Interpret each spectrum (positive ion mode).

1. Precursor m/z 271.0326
156.0116 (100) C6H6NO2S+ from *S(=O)(=O)c1ccc(N)cc1, 271.0322 (64) C9H11N4O2S2+ precursor, 108.0438 (17) C6H6NO+, 92.0493 (11) C6H6N+ from *c1ccc(N)cc1, 157.0135 (8), 158.0075 (6), 116.0290 (3)
Call: sulfamethizole, C9H10N4O2S2, [M+H]+, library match (level 2). SMILES Cc1nnc(NS(=O)(=O)c2ccc(N)cc2)s1. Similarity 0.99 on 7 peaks. RT 149 s.

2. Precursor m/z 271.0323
156.0117 (100) C6H6NO2S+ from *S(=O)(=O)c1ccc(N)cc1, 271.0323 (48) C9H11N4O2S2+ precursor, 92.0494 (14) C6H6N+ from *c1ccc(N)cc1, 108.0437 (12) C6H6NO+, 157.0136 (7), 116.0274 (5) C3H6N3S+, 158.0080 (2) C6H8NS2+
Call: Level 2: sulfamethizole | C9H10N4O2S2 | [M+H]+ | c1(N)ccc(S(=O)(=O)Nc2nnc(C)s2)cc1. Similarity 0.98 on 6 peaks. RT 150 s.

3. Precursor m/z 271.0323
156.0117 (100) C6H6NO2S+ from *S(=O)(=O)c1ccc(N)cc1, 271.0320 (49) C9H11N4O2S2+ precursor, 108.0442 (15) C6H6NO+, 92.0500 (12) C6H6N+ from *c1ccc(N)cc1, 157.0145 (8), 116.0275 (4) C3H6N3S+, 158.0075 (2)
Call: C9H10N4O2S2, seen as [M+H]+. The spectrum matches sulfamethizole, Cc1nnc(NS(=O)(=O)c2ccc(N)cc2)s1 (MSI level 2). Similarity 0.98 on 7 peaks. RT 152 s.

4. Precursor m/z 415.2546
133.0857 (100) C6H13O3+ from *CCOCCOCCO, 415.2529 (97) C18H39O10+ precursor, 89.0597 (45) C4H9O2+ from *CCOCCO, 177.1135 (45), 327.1982 (17), 221.1414 (12), 175.0956 (6) C8H15O4+, 371.2299 (6), 265.1631 (6) C12H25O6+ from *CCOCCOCCOCCOCCOCCO, 283.1756 (5) C12H27O7+ from *OCCOCCOCCOCCOCCOCCO, 90.0625 (4), 131.0718 (4), 87.0445 (3) C4H7O2+, 239.1495 (3) C10H23O6+ from *OCCOCCOCCOCCOCCO
Call: Level 2: Nonaethylene glycol | C18H38O10 | [M+H]+ | OCCOCCOCCOCCOCCOCCOCCOCCOCCO. RT 156 s.

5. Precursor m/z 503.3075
133.0861 (100) C6H13O3+ from *CCOCCOCCO, 503.3053 (86) C22H47O12+ precursor, 89.0597 (63) C4H9O2+ from *CCOCCO, 177.1121 (49) C8H17O4+ from *CCOCCOCCOCCO, 221.1399 (12), 459.2841 (11), 415.2506 (7) C18H39O10+ from *OCCOCCOCCOCCOCCOCCOCCOCCOCCO, 265.1619 (7), 175.0941 (5), 283.1823 (5), 178.1168 (5), 327.2046 (5), 353.2154 (5) C16H33O8+ from *CCOCCOCCOCCOCCOCCOCCOCCO, 309.1886 (5) C14H29O7+ from *CCOCCOCCOCCOCCOCCOCCO
Call: [M+H]+ of C22H46O12: undecaethylene glycol, OCCOCCOCCOCCOCCOCCOCCOCCOCCOCCOCCO. Class: Organooxygen compounds. Estimated probability 0.93. RT 168 s.
Structure candidates for C22H46O12 [M+H]+, most likely first: undecaethylene glycol, OCCOCCOCCOCCOCCOCCOCCOCCOCCOCCOCCO 93% | not listed 7%

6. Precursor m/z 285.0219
156.0109 (100) C6H6NO2S+, 285.0228 (42) C10H10ClN4O2S+ precursor, 108.0458 (23), 92.0494 (10) C6H6N+, 130.0190 (10), 157.0139 (10), 198.0564 (4), 118.0080 (3), 112.0658 (3), 162.0771 (3), 240.0466 (3), 110.0628 (3), 198.1018 (3), 109.0471 (3)
Call: [M+H]+, C10H9ClN4O2S, c1(NS(=O)(=O)c2ccc(N)cc2)ccc(Cl)nn1, Sulfachloropyridazine [level 2] The isomer Sulfaclozine (Nc1ccc(S(=O)(=O)Nc2cncc(Cl)n2)cc1) fits about as well. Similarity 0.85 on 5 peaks. RT 168 s.

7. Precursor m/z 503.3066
133.0860 (100) C6H13O3+, 503.3054 (99) C22H47O12+ precursor, 89.0594 (67) C4H9O2+, 177.1122 (61) C8H17O4+, 221.1376 (24) C10H21O5+, 265.1659 (9), 459.2755 (9), 87.0455 (8), 131.0721 (6), 239.1484 (5) C10H23O6+, 134.0900 (5), 371.2254 (5), 327.2014 (5) C14H31O8+, 175.0968 (5) C8H15O4+
Call: Tentative: undecaethylene glycol (C22H46O12, [M+H]+), OCCOCCOCCOCCOCCOCCOCCOCCOCCOCCOCCO, or a close isomer. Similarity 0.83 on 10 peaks. RT 169 s.

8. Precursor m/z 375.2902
357.2776 (100) C24H37O2+, 358.2828 (23), 121.1012 (16) C9H13+, 149.1336 (11), 201.1637 (10) C15H21+, 175.1520 (9), 135.1150 (7), 261.1826 (7), 133.1020 (7), 239.1612 (7), 229.1948 (7) C17H25+, 293.1859 (5), 118.0447 (5), 187.1469 (5) C14H19+
Call: The ion is C24H39O3+. Estimated probability 1.00. RT 300 s.

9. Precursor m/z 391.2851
373.2743 (100) C24H37O3+, 355.2642 (91) C24H35O2+, 309.2572 (61) C23H33+, 391.2852 (24) C24H39O4+ precursor, 337.2520 (22) C24H33O+, 374.2768 (22), 356.2670 (21), 145.1016 (18) C11H13+, 310.2607 (14), 215.1799 (11) C16H23+, 199.1476 (8) C15H19+, 213.1641 (7) C16H21+, 149.1333 (7), 245.1541 (6) C16H21O2+
Call: Putatively 12-Ketolithocholic acid (C24H38O4, [M+H]+): CC(CCC(=O)O)C1CCC2C3CCC4CC(O)CCC4(C)C3CC(=O)C12C. RT 303 s.

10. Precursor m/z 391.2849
373.2740 (100) C24H37O3+, 355.2636 (90) C24H35O2+, 309.2579 (60) C23H33+, 391.2847 (25) C24H39O4+ precursor, 374.2778 (22), 356.2669 (20), 337.2540 (19) C24H33O+, 145.1013 (18) C11H13+, 310.2608 (11), 215.1804 (9), 199.1486 (7) C15H19+, 201.1651 (6), 149.1332 (6) C11H17+, 338.2592 (5)
Call: C24H38O4, seen as [M+H]+. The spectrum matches 12-Ketolithocholic acid, CC(CCC(=O)O)C1CCC2C3CCC4CC(O)CCC4(C)C3CC(=O)C12C (MSI level 2). RT 304 s.

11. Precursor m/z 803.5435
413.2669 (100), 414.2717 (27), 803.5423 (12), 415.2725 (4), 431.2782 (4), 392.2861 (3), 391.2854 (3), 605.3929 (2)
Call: The ion is C48H76NaO8+. Estimated probability 1.00. RT 304 s.

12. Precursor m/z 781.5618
391.2847 (100) C24H39O4+, 373.2737 (49) C24H37O3+, 355.2638 (43) C24H35O2+, 309.2584 (36) C23H33+, 392.2879 (30), 337.2540 (15) C24H33O+, 374.2781 (14), 356.2701 (9), 310.2601 (8), 145.1017 (4) C11H13+, 213.1634 (4) C16H21+, 393.2867 (4), 199.1458 (3), 319.2415 (3)
Call: The ion is C48H77O8+. Class: Steroids and steroid derivatives. Estimated probability 1.00. RT 305 s.

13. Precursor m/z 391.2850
373.2741 (100) C24H37O3+, 355.2635 (87) C24H35O2+, 309.2578 (57) C23H33+, 356.2667 (23), 391.2849 (23) C24H39O4+ precursor, 374.2761 (21), 337.2527 (18) C24H33O+, 145.1017 (14) C11H13+, 310.2615 (13), 215.1813 (8), 199.1492 (7), 213.1645 (7) C16H21+, 149.1323 (6) C11H17+, 338.2570 (5)
Call: C24H38O4, seen as [M+H]+. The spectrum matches 12-Ketolithocholic acid, C1CC2C3CCC4CC(O)CCC4(C)C3CC(=O)C2(C)C1C(C)CCC(=O)O (MSI level 2). RT 305 s.

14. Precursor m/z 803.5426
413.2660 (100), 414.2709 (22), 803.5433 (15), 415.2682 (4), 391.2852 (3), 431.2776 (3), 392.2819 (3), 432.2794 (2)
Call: The ion is C48H76NaO8+. Estimated probability 1.00. RT 305 s.

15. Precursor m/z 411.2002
411.1999 (100) C19H32NaO8+ precursor, 149.1329 (17) C11H17+, 351.1762 (11) C17H28NaO6+, 291.1593 (7) C17H23O4+, 352.1808 (5), 409.2268 (4), 107.0855 (2) C8H11+, 93.0676 (2), 405.1632 (2), 150.1405 (2), 231.1414 (2), 121.1019 (2) C9H13+, 117.0691 (1) C9H9+, 209.1496 (1) C11H22NaO2+
Call: C19H32NaO8+; most likely C19H32O8 as [M+Na]+. No structure assigned. Class: Carboxylic acids and derivatives. Estimated probability 0.96. RT 314 s.

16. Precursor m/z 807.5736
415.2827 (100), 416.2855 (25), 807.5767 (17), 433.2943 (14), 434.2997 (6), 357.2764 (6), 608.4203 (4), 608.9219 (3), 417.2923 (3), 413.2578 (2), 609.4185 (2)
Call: The ion is C48H80NaO8+. Estimated probability 1.00. RT 322 s.

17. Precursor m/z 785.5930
357.2795 (100) C24H37O2+, 358.2823 (26), 375.2897 (18) C24H39O3+, 785.5944 (12) C48H81O8+ precursor, 339.2703 (6), 215.1803 (4), 359.2850 (4), 247.1701 (4), 376.2922 (4), 243.2119 (3), 195.1386 (3), 221.1537 (3), 275.1987 (2), 767.5886 (2)
Call: The ion is C48H81O8+. Estimated probability 1.00. RT 323 s.

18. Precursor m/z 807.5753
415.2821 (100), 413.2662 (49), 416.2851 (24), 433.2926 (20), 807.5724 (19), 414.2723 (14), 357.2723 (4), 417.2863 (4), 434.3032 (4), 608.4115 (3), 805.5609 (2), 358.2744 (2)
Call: The ion is C48H80NaO8+. Estimated probability 1.00. RT 323 s.

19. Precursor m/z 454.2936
313.2743 (100) C19H37O3+, 454.2887 (19) C21H45NO7P+ precursor, 436.2839 (14) C21H43NO6P+, 314.2780 (14), 282.2753 (10), 451.2318 (6), 124.0120 (5), 428.6801 (5), 437.2058 (5), 335.7067 (5), 148.1187 (5), 281.0470 (5), 244.9048 (5), 390.1774 (5)
Call: [M+H]+ of LPE 16:0, C21H44NO7P (rule-based lipid annotation). RT 348 s.

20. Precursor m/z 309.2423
309.2420 (100) C19H33O3+ precursor, 95.0845 (66) C7H11+, 81.0703 (32) C6H9+, 93.0705 (26) C7H9+, 135.1176 (22) C10H15+, 107.0854 (22) C8H11+, 91.0534 (19) C7H7+, 121.1007 (17) C9H13+, 79.0546 (16) C6H7+, 83.0871 (11), 123.1166 (11) C9H15+, 231.2149 (11), 249.2193 (10) C17H29O+, 97.0972 (9)
Call: The ion is C19H33O3+. Estimated probability 1.00. RT 348 s.

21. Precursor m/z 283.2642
247.2424 (100) C18H31+, 265.2525 (99) C18H33O+, 83.0850 (45) C6H11+, 97.1011 (41) C7H13+, 149.1333 (38), 135.1177 (37), 85.1007 (37) C6H13+, 153.1277 (36) C10H17O+, 163.1486 (33), 125.0961 (32) C8H13O+, 139.1120 (30) C9H15O+, 121.1013 (30) C9H13+, 167.1438 (30) C11H19O+, 177.1655 (29)
Call: The ion is C18H35O2+. Estimated probability 1.00. RT 388 s.

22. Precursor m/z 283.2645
247.2421 (100) C18H31+, 265.2527 (94) C18H33O+, 149.1328 (36) C11H17+, 139.1128 (33), 97.1011 (32) C7H13+, 135.1170 (31) C10H15+, 153.1277 (31) C10H17O+, 95.0853 (28) C7H11+, 83.0850 (24) C6H11+, 85.1003 (24) C6H13+, 125.0963 (23) C8H13O+, 283.2622 (23) C18H35O2+ precursor, 163.1479 (21), 248.2452 (21)
Call: The ion is C18H35O2+. Estimated probability 1.00. RT 389 s.

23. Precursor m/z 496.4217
479.3914 (100) C26H55O7+, 89.0603 (47), 480.3930 (34), 496.4203 (31) C26H58NO7+ precursor, 177.1148 (27), 283.1746 (21) C12H27O7+, 133.0848 (17), 481.3925 (16), 161.1333 (14), 285.2855 (10), 91.0777 (9), 434.3040 (8), 439.2826 (8), 125.1334 (7)
Call: The ion is C26H58NO7+. Class: Organooxygen compounds. Estimated probability 0.97. RT 437 s.

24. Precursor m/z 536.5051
282.2810 (100), 264.2675 (34) C18H34N+, 536.5054 (22) C34H66NO3+ precursor, 281.2986 (15), 299.3045 (14), 284.2845 (11), 265.2770 (11), 533.3276 (10), 283.2790 (10), 300.3165 (7), 534.4230 (7), 534.4964 (7), 371.1046 (7), 119.0920 (7)
Call: [M+H]+ of Cer 18:1;O2/16:1, C34H65NO3 (rule-based lipid annotation). RT 572 s.

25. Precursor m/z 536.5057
282.2794 (100) C18H36NO+, 264.2677 (54) C18H34N+, 536.5105 (33), 283.2811 (30), 281.2956 (30), 299.3047 (28), 533.3633 (19), 145.1026 (17), 364.1769 (15), 161.1316 (13) C12H17+, 151.1165 (12), 135.1112 (11), 521.3801 (11), 198.2058 (11)
Call: Fragments are those of a ceramide. Mass fits Cer 18:1;O2/16:1, C34H65NO3, as [M+H]+. RT 573 s.

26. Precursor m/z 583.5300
283.2638 (100) C18H35O2+, 265.2516 (32) C18H33O+, 284.2677 (26), 299.2557 (14) C18H35O3+, 558.0195 (14), 121.1014 (10) C9H13+, 199.1703 (10), 125.0958 (9) C8H13O+, 266.2542 (9), 580.5290 (9), 311.3002 (9), 581.3327 (9), 149.1355 (8), 547.5187 (7)
Call: The ion is C36H71O5+. Estimated probability 0.96. RT 573 s.
Structure candidates for C36H70O5 [M+H]+, most likely first: 12-(12-hydroxyoctadecanoyloxy)octadecanoic acid, CCCCCCC(O)CCCCCCCCCCC(=O)OC(CCCCCC)CCCCCCCCCCC(=O)O 19% | 12-(7-hydroxyoctadecanoyloxy)octadecanoic acid, CCCCCCCCCCCC(O)CCCCCC(=O)OC(CCCCCC)CCCCCCCCCCC(=O)O 8% | 2-(2-hexadecanoyloxyethoxy)ethyl hexadecanoate, CCCCCCCCCCCCCCCC(=O)OCCOCCOC(=O)CCCCCCCCCCCCCCC 4% | not listed 69%

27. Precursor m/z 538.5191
520.5096 (100) C34H66NO2+, 264.2690 (95) C18H34N+, 536.4413 (83), 282.2805 (48), 521.5103 (38), 444.3768 (31), 265.2706 (26), 311.2972 (18), 252.2720 (12), 119.0849 (11) C9H11+, 445.3782 (11), 195.1192 (10), 522.5094 (10), 489.8036 (8)
Call: Cer 18:1;O2/16:0, C34H67NO3, [M+H]+; ceramide by its class-specific fragments. RT 594 s.

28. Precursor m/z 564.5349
561.3290 (100), 264.2698 (68), 546.5215 (51) C36H68NO2+, 547.5289 (39), 562.3381 (33), 282.2799 (29) C18H36NO+, 265.2568 (24), 283.2807 (19), 310.2982 (18), 267.2688 (16) C18H35O+, 283.2601 (15), 515.3245 (14), 281.2949 (11), 247.2483 (11)
Call: Level 3: Cer 18:1;O2/18:1 | C36H69NO3 | [M+H]+. RT 596 s.

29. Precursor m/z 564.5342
561.3225 (100), 282.2779 (63) C18H36NO+, 546.5223 (40) C36H68NO2+, 264.2703 (35), 562.3297 (33), 561.3762 (33), 310.3099 (32) C20H40NO+, 562.4944 (22), 547.5311 (21), 265.2712 (18), 561.4831 (16), 283.2845 (14), 528.5087 (14), 267.2695 (12)
Call: ceramide; Cer 18:1;O2/18:1; C36H69NO3; [M+H]+. RT 597 s.

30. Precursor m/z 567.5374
265.2536 (100) C18H33O+, 283.2641 (65) C18H35O2+, 285.2789 (40) C18H37O2+, 266.2590 (25), 267.2698 (23), 565.5668 (20), 264.2704 (20), 284.2679 (18), 546.5298 (17), 268.2717 (15), 247.2428 (15) C18H31+, 97.1007 (13) C7H13+, 531.5247 (12), 282.2841 (10)
Call: The ion is C36H71O4+. Estimated probability 1.00. RT 600 s.

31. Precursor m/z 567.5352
265.2526 (100) C18H33O+, 283.2653 (44), 285.2802 (25), 267.2680 (22) C18H35O+, 266.2606 (20), 565.5690 (17), 247.2421 (16) C18H31+, 531.5125 (12) C36H67O2+, 286.2851 (10), 282.2805 (10), 85.1021 (9), 284.2698 (8), 532.5248 (8), 97.1014 (8) C7H13+
Call: The ion is C36H71O4+. Estimated probability 1.00. RT 602 s.

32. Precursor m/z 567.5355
265.2535 (100) C18H33O+, 283.2649 (52), 267.2706 (51), 285.2785 (39) C18H37O2+, 266.2603 (22), 531.5140 (18) C36H67O2+, 284.2665 (15), 135.1180 (15), 247.2422 (14) C18H31+, 282.2809 (14), 83.0866 (13), 163.1486 (13) C12H19+, 565.5674 (13), 171.1387 (11) C10H19O2+
Call: The ion is C36H71O4+. Class: Fatty Acyls. Estimated probability 1.00. RT 603 s.

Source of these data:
Organism or sample type: Homo sapiens
Acquired on: maXis impact HD
This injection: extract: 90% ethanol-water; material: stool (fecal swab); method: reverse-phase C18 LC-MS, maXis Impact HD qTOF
Study: American Gut Phase 1 - Metabolomics
